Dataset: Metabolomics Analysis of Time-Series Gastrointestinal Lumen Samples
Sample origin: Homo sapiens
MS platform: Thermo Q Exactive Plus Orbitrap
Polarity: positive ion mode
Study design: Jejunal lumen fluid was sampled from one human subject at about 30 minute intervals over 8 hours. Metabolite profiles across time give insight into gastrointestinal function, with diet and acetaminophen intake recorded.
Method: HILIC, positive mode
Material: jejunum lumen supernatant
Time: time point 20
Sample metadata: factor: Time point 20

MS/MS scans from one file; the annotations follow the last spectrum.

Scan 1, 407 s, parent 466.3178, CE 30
438.7411 -- 49 | 430.2937 -- 283 | 412.2857 -- 999 C26H38NO3+ | 337.2532 -- 641 C24H33O+ | 331.9161 -- 46
319.2415 -- 351 | 241.1953 -- 62 C18H25+ | 237.8459 -- 39 | 229.1579 -- 41 | 227.1815 -- 54
227.1436 -- 56 C16H19O+ | 225.1620 -- 41 | 213.1642 -- 172 C16H21+ | 209.1327 -- 212 C16H17+ | 199.1482 -- 46 C15H19+
158.0810 -- 188 C7H12NO3+ (piece *C(C)CCC(=O)NCC(=O)O) | 143.9761 -- 40 | 76.0395 -- 218 C2H6NO2+
Scan 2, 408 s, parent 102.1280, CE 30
102.1280 -- 999 C6H16N+ (precursor) | 74.0966 -- 140 C4H12N+ | 74.0605 -- 11 | 72.0809 -- 11 C4H10N+ | 60.0811 -- 133 C3H10N+
60.0294 -- 6 | 58.0655 -- 68 C3H8N+
Scan 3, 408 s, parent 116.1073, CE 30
116.1069 -- 93 C6H14NO+ (precursor) | 101.0567 -- 40 | 98.0962 -- 40 C6H12N+ | 74.0965 -- 214 C4H12N+ | 73.0843 -- 69
72.0810 -- 999 C4H10N+
Scan 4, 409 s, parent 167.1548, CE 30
167.1548 -- 999 C10H19N2+ (precursor) | 139.1233 -- 44 C8H15N2+ | 134.1747 -- 12 | 126.1282 -- 17 C8H16N+ | 125.1078 -- 193 C7H13N2+
69.0723 -- 10
Scan 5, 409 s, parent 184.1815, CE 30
184.1815 -- 93 C10H22N3+ (precursor) | 139.1237 -- 47 C8H15N2+ | 127.8281 -- 20 | 113.1076 -- 999 C6H13N2+ | 98.0969 -- 27
96.0810 -- 86 C6H10N+ | 72.0810 -- 672 C4H10N+
Scan 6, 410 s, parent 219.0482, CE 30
219.0482 -- 999 C12H11O2S+ (precursor) | 185.9550 -- 21 | 141.0009 -- 934 C6H5O2S+ | 105.0450 -- 239 | 100.0538 -- 20
95.0494 -- 742 C6H7O+ | 77.0390 -- 40 C6H5+ | 53.0390 -- 183 C4H5+
Scan 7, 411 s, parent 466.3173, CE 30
430.2973 -- 194 C26H40NO4+ | 412.2854 -- 999 C26H38NO3+ | 383.2634 -- 36 | 355.2608 -- 37 | 337.2536 -- 479 C24H33O+
319.2430 -- 233 C24H31+ | 271.8765 -- 31 | 241.1962 -- 45 C18H25+ | 227.1436 -- 157 C16H19O+ | 213.1648 -- 54 C16H21+
209.1335 -- 177 C16H17+ | 199.1481 -- 65 C15H19+ | 197.1331 -- 35 | 158.0820 -- 72 C7H12NO3+ (piece *C(C)CCC(=O)NCC(=O)O) | 137.1479 -- 31
95.0861 -- 46 | 76.0396 -- 135 C2H6NO2+ | 74.0861 -- 31
Scan 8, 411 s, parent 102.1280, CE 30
102.1280 -- 999 C6H16N+ (precursor) | 74.0966 -- 170 C4H12N+ | 74.0605 -- 10 | 72.0809 -- 29 C4H10N+ | 60.0811 -- 105 C3H10N+
58.0655 -- 62 C3H8N+ | 57.0701 -- 7 C4H9+
Scan 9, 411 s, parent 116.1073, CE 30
116.1076 -- 62 C6H14NO+ (precursor) | 98.0965 -- 49 C6H12N+ | 74.0967 -- 170 C4H12N+ | 72.0810 -- 999 C4H10N+
Scan 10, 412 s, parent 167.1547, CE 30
167.1548 -- 999 C10H19N2+ (precursor) | 139.1233 -- 48 C8H15N2+ | 131.0148 -- 11 | 125.1078 -- 212 C7H13N2+ | 122.0969 -- 11 C8H12N+
Scan 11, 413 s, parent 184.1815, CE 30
184.1836 -- 41 | 167.0203 -- 68 | 141.0409 -- 310 | 139.1237 -- 60 C8H15N2+ | 130.8431 -- 30
113.1077 -- 999 C6H13N2+ | 98.0360 -- 28 | 96.0810 -- 54 C6H10N+ | 72.0810 -- 637 C4H10N+
Scan 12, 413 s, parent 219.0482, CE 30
219.0481 -- 999 C12H11O2S+ (precursor) | 141.0009 -- 980 C6H5O2S+ | 105.0451 -- 190 | 95.0494 -- 755 C6H7O+ | 77.0391 -- 22
63.0659 -- 24 | 63.0609 -- 23 | 57.9123 -- 23 | 53.0390 -- 195 C4H5+
Scan 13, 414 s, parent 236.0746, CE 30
225.9039 -- 58 | 219.0481 -- 999 C12H11O2S+ | 141.0007 -- 233 C6H5O2S+ (piece *S(=O)(=O)c1ccccc1) | 140.9510 -- 78 | 95.0493 -- 88 C6H7O+
81.0603 -- 57
Scan 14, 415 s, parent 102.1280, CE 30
102.1281 -- 999 C6H16N+ (precursor) | 91.9976 -- 5 | 74.0966 -- 162 C4H12N+ | 74.0602 -- 7 | 72.0810 -- 27 C4H10N+
60.0812 -- 106 C3H10N+ | 58.0655 -- 78 C3H8N+
Scan 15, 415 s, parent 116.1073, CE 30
116.1074 -- 126 C6H14NO+ (precursor) | 108.8645 -- 41 | 74.0966 -- 199 C4H12N+ | 73.0843 -- 54 | 72.0810 -- 999 C4H10N+
50.0639 -- 29
Scan 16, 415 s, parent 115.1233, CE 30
115.1236 -- 40 C6H15N2+ (precursor) | 98.0969 -- 36 | 72.0810 -- 999 C4H10N+ | 67.0414 -- 22 | 55.0547 -- 133 C4H7+
54.0102 -- 22
Scan 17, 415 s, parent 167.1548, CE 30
167.1548 -- 999 C10H19N2+ (precursor) | 139.1232 -- 21 C8H15N2+ | 125.1077 -- 131 C7H13N2+ | 124.1127 -- 10 C8H14N+ | 121.1575 -- 14
121.0847 -- 16 | 109.0117 -- 9 | 92.9911 -- 8
Scan 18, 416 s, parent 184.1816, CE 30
184.1812 -- 83 C10H22N3+ (precursor) | 167.0200 -- 88 | 141.1387 -- 41 C8H17N2+ | 141.0410 -- 237 | 139.1231 -- 122 C8H15N2+
113.1076 -- 999 C6H13N2+ | 98.0964 -- 27 | 96.0807 -- 69 C6H10N+ | 72.0810 -- 629 C4H10N+

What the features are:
1 (466.3178): [M+H]+, C26H43NO6, CC(CCC(=O)NCC(=O)O)C1CCC2C3C(O)CC4CC(O)CCC4(C)C3CC(O)C12C, glycocholic acid [level 2]. Compound class: Lipids and lipid-like molecules / Steroids and steroid derivatives.
2 (102.1280): The ion is C6H16N+. Likely class: Organonitrogen compounds.
3 (116.1073): The ion is C6H14NO+.
4 (167.1548): The ion is C10H19N2+.
5 (184.1815): The ion is C10H22N3+. (p = 1.00)
6 (219.0482): Likely formula C12H10O2S ([M+H]+, ion C12H11O2S+). Likely class: Benzene and substituted derivatives. (p = 1.00).
Possible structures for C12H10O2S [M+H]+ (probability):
- Diphenylsulfone, O=S(=O)(c1ccccc1)c1ccccc1 (0.45)
- not listed (0.55)
7 (466.3173): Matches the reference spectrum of glycocholic acid. Formula C26H43NO6, ion [M+H]+, structure C1(O)CC2CC(O)CCC2(C)C2CC(O)C3(C)C(C(C)CCC(=O)NCC(=O)O)CCC3C12. Class: Lipids and lipid-like molecules / Steroids and steroid derivatives.
8 (102.1280): The ion is C6H16N+. Likely class: Organonitrogen compounds. (p = 1.00)
9 (116.1073): The ion is C6H14NO+.
10 (167.1547): The ion is C10H19N2+. (p = 0.99)
11 (184.1815): The ion is C10H22N3+.
12 (219.0482): Likely formula C12H10O2S ([M+H]+, ion C12H11O2S+). Likely class: Benzene and substituted derivatives. (p = 1.00).
Possible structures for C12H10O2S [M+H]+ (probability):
- Diphenylsulfone, O=S(=O)(c1ccccc1)c1ccccc1 (0.45)
- not listed (0.55)
13 (236.0746): C12H10O2S, seen as [M+NH4]+; assigned to Diphenylsulfone, O=S(=O)(c1ccccc1)c1ccccc1. Likely class: Benzene and substituted derivatives. (p = 0.95).
Possible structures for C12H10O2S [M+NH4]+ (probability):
- Diphenylsulfone, O=S(=O)(c1ccccc1)c1ccccc1 (0.95)
- not listed (0.05)
14 (102.1280): The ion is C6H16N+. Likely class: Organonitrogen compounds.
15 (116.1073): The ion is C6H14NO+.
16 (115.1233): Likely formula C6H14N2 ([M+H]+, ion C6H15N2+).
Possible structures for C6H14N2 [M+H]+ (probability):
- 2,4,5-trimethylimidazolidine, CC1NC(C)C(C)N1 (0.04)
- 2-methyl-1,3-diazepane, CC1NCCCCN1 (0.04)
- N'-ethenylbutane-1,4-diamine, C=CNCCCCN (0.04)
- 2-(aziridin-1-yl)-2-methylpropan-1-amine, CC(C)(CN)N1CC1 (0.03)
- not listed (0.85)
17 (167.1548): The ion is C10H19N2+.
18 (184.1816): The ion is C10H22N3+.
